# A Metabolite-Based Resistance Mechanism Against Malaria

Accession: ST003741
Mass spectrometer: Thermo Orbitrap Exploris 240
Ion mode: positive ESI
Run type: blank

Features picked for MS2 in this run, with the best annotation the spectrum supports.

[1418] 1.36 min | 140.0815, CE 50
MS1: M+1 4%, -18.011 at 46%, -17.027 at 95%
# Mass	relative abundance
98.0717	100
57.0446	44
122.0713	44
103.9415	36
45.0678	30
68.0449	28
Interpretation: Ion C6H10N3O+, likely [M+H]+ of C6H9N3O; structure open. Class: Organonitrogen compounds.
Candidates, with the chance of each: N-(2-methyl-1H-imidazol-5-yl)acetamide, CC(=O)Nc1cnc(C)[nH]1 as [M+H]+, p=0.15; N-(3-methyl-1H-imidazol-3-ium-5-yl)acetamide, CC(=O)Nc1c[n+](C)c[nH]1 as [M+H]+, p=0.14; none of these, p=0.71

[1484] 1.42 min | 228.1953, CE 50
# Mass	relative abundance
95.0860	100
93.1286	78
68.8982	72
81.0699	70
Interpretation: Fragment formulas: 95.0860 C7H11+, 81.0699 C6H9+. The ion is C13H26NO2+.
Candidates for C13H22O2 [M+NH4]+, with the chance of each: 1,5-Dimethyl-1-vinylhex-4-enyl propionate, C=CC(C)(CCC=C(C)C)OC(=O)CC, p=0.09; Neryl propionate, CCC(=O)OCC=C(C)CCC=C(C)C, p=0.04; none of these, p=0.87

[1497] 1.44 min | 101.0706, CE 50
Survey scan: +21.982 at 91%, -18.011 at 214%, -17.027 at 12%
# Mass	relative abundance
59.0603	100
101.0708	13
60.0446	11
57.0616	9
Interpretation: The ion is C4H9N2O+.

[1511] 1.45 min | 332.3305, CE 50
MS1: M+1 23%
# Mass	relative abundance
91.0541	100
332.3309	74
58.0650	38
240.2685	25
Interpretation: Assigned ions: 240.2685 C16H34N+, 91.0541 C7H7+, 58.0650 C3H8N+. Benzyl-dimethyl-tetradecylammonium, CCCCCCCCCCCCCC[N+](C)(C)Cc1ccccc1 or a close isomer (C23H42N, [M]+). Class: Benzene and substituted derivatives.
Candidates for C23H42N [M]+, with the chance of each: Benzyl-dimethyl-tetradecylammonium, CCCCCCCCCCCCCC[N+](C)(C)Cc1ccccc1, p=0.97; none of these, p=0.03

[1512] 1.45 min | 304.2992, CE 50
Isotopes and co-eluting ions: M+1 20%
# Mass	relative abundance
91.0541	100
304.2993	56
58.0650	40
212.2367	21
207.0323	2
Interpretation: The ion is C21H38N+. Class: Benzene and substituted derivatives.

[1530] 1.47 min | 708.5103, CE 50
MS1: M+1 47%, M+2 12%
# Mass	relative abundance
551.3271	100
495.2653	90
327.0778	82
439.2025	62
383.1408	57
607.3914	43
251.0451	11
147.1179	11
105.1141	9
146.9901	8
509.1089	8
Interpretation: Not annotated.

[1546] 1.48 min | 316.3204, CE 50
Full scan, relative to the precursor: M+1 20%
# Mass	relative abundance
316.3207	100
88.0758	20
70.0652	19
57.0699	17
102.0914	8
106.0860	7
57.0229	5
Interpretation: The ion is C19H42NO2+.

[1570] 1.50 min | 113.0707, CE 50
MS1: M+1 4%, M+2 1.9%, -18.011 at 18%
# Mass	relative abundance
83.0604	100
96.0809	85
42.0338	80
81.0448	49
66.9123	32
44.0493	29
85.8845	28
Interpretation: The ion is C5H9N2O+.

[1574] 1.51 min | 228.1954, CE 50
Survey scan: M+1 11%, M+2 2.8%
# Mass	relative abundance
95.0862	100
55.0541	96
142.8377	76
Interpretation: The ion is C13H26NO2+.

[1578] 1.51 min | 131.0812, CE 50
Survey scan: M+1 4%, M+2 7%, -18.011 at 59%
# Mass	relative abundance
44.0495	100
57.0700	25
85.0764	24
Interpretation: The ion is C5H11N2O2+.
Candidates for C5H10N2O2 [M+H]+, with the chance of each: piperazine-2-carboxylic acid, O=C(O)C1CNCCN1, p=0.07; Cucurbitin, NC1(C(=O)O)CCNC1, p=0.04; none of these, p=0.89

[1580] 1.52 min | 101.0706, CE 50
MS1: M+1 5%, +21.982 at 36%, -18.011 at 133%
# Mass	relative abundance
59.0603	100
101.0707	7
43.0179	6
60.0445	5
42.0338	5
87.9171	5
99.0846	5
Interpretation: Ion C4H9N2O+, likely [M+H]+ of C4H8N2O; structure open.

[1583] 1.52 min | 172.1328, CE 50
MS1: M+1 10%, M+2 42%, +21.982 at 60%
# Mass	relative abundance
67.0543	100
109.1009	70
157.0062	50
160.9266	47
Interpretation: Main product ions: 109.1009 C8H13+, 67.0543 C5H7+. The ion is C9H18NO2+.

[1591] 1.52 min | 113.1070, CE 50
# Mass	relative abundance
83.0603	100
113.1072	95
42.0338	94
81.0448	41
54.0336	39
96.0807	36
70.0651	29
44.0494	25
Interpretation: Fragment formulas: 96.0807 C6H10N+, 83.0603 C4H7N2+, 70.0651 C4H8N+, 54.0336 C3H4N+, 44.0494 C2H6N+, 42.0338 C2H4N+. Ion C6H13N2+, likely [M+H]+ of C6H12N2; structure open.
Candidates for C6H12N2 [M+H]+, with the chance of each: 1,4-Diazabicyclo[2.2.2]octane, C1CN2CCN1CC2, p=0.11; 5,6-dimethyl-1,2,3,6-tetrahydropyrazine, CC1=NCCNC1C, p=0.07; 2,4,5-trimethyl-2,3-dihydro-1H-imidazole, CC1=C(C)NC(C)N1, p=0.04; 1,2,3,6,7,8-hexahydro-1,4-diazocine, C1=NCCNCCC1, p=0.03; none of these, p=0.75

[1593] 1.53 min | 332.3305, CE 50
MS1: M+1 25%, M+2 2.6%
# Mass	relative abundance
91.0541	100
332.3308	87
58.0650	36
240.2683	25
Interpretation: Assigned ions: 91.0541 C7H7+, 58.0650 C3H8N+. Benzyl-dimethyl-tetradecylammonium, CCCCCCCCCCCCCC[N+](C)(C)Cc1ccccc1 or a close isomer (C23H42N, [M]+). Class: Benzene and substituted derivatives.
Candidates for C23H42N [M]+, with the chance of each: Benzyl-dimethyl-tetradecylammonium, CCCCCCCCCCCCCC[N+](C)(C)Cc1ccccc1, p=0.97; none of these, p=0.03

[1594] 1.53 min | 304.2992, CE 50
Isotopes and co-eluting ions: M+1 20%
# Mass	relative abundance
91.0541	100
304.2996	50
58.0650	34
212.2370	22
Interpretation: Peaks explained: 212.2370 C14H30N+, 91.0541 C7H7+, 58.0650 C3H8N+. The ion is C21H38N+. Class: Benzene and substituted derivatives.

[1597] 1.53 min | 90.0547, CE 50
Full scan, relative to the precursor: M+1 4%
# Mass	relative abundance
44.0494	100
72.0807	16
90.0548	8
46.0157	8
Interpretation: The ion is C3H8NO2+.
Candidates for C3H7NO2 [M+H]+, with the chance of each: Alanine, CC(N)C(=O)O, p=0.14; Sarcosine, CNCC(=O)O, p=0.03; none of these, p=0.83

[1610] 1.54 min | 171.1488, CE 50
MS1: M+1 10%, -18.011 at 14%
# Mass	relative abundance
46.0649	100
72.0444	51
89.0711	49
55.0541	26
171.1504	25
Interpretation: Ion C9H19N2O+, likely [M+H]+ of C9H18N2O; structure open. Class: Organic carbonic acids and derivatives.
Candidates for C9H18N2O [M+H]+, with the chance of each: 3-Cyclohexyl-1,1-dimethylurea, CN(C)C(=O)NC1CCCCC1, p=0.19; none of these, p=0.81

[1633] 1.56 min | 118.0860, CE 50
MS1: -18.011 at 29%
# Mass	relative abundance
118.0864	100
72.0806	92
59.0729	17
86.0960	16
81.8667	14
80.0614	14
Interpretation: The ion is C5H12NO2+. Class: Carboxylic acids and derivatives.

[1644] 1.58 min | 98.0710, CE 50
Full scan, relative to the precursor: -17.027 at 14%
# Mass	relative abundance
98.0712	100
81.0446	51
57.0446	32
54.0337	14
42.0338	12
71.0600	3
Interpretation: The ion is C4H8N3+.

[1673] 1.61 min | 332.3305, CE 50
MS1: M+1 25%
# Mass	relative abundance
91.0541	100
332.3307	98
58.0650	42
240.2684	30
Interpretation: Benzyl-dimethyl-tetradecylammonium, CCCCCCCCCCCCCC[N+](C)(C)Cc1ccccc1 or a close isomer (C23H42N, [M]+). Class: Benzene and substituted derivatives.
Candidates for C23H42N [M]+, with the chance of each: Benzyl-dimethyl-tetradecylammonium, CCCCCCCCCCCCCC[N+](C)(C)Cc1ccccc1, p=0.97; none of these, p=0.03

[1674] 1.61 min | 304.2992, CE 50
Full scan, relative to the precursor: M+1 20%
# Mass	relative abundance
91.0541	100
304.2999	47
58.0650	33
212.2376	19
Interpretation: The ion is C21H38N+. Class: Benzene and substituted derivatives.

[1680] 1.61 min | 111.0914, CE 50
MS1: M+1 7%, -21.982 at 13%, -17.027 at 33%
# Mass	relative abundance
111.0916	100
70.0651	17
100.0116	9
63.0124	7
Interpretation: The ion is C6H11N2+.

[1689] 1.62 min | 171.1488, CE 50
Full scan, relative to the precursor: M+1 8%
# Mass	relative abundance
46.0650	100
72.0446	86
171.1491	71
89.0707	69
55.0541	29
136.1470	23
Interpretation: C9H18N2O, seen as [M+H]+; assigned to 3-Cyclohexyl-1,1-dimethylurea, CN(C)C(=O)NC1CCCCC1.
Candidates for C9H18N2O [M+H]+, with the chance of each: 3-Cyclohexyl-1,1-dimethylurea, CN(C)C(=O)NC1CCCCC1, p=0.91; none of these, p=0.09

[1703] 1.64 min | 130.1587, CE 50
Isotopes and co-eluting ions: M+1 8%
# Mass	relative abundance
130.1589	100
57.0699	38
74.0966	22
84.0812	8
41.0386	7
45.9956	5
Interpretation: The ion is C8H20N+. Class: Organonitrogen compounds.

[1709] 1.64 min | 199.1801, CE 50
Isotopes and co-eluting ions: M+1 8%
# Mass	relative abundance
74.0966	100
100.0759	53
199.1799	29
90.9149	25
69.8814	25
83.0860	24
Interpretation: Assigned ions: 100.0759 C5H10NO+, 83.0860 C6H11+, 74.0966 C4H12N+. Ion C11H23N2O+, likely [M+H]+ of C11H22N2O; structure open. Class: Organic carbonic acids and derivatives.
Candidates for C11H22N2O [M+H]+, with the chance of each: 3-cyclohexyl-1,1-diethylurea, CCN(CC)C(=O)NC1CCCCC1, p=0.26; 1-butyl-3-cyclohexylurea, CCCCNC(=O)NC1CCCCC1, p=0.06; none of these, p=0.68
